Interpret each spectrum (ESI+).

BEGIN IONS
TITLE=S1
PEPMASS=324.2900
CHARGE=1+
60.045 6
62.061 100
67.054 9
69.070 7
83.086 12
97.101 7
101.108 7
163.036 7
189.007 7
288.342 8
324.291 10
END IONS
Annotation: NAE 18:2, C20H37NO2, [M+H]+; N-acylethanolamine by its class-specific fragments. The chain is known only by its carbons and double bonds. Retention time: 408 s.
Peaks: 60.045 = C2H6NO+; 62.061 = C2H8NO+; 67.054 = C5H7+; 69.070 = C5H9+; 83.086 = C6H11+; 97.101 = C7H13+; 324.291 = C20H38NO2+ precursor

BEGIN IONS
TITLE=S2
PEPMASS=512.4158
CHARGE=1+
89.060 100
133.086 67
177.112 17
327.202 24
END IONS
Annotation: C26H58NO8+; most likely C26H54O8 as [M+NH4]+. No structure assigned. Likely class: Organooxygen compounds. Retention time: 408 s.
Candidates for C26H54O8 [M+NH4]+, with the chance of each: Dodecylheptaglycol, CCCCCCCCCCCCOCCOCCOCCOCCOCCOCCOCCO, p=0.30; CCCCCCCCCCC(C)OCCOCCOCCOCCOCCOCCOCCO (in silico), p=0.05; something else, p=0.65
Peaks: 89.060 = C4H9O2+; 133.086 = C6H13O3+; 177.112 = C8H17O4+; 327.202 = C14H31O8+

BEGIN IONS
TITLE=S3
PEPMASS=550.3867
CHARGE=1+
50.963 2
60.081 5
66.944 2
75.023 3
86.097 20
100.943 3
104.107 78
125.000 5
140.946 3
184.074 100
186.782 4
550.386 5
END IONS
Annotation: Fragments are those of a lysophosphatidylcholine. Mass fits LPC 20:1, C28H56NO7P, as [M+H]+. Retention time: 409 s.
Peaks: 60.081 = C3H10N+; 86.097 = C5H12N+; 104.107 = C5H14NO+; 125.000 = C2H6O4P+; 184.074 = C5H15NO4P+; 550.386 = C28H57NO7P+ precursor

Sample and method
Organism or sample type: Mus musculus
Instrument: Q Exactive
Preparation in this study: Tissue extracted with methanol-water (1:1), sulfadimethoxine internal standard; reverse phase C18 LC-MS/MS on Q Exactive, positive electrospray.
Sample metadata: material: ileum; method: reverse phase C18, positive ESI, Q Exactive; extract: methanol-water (1:1)
Dataset: ABX 3D Mouse Plates 1-16
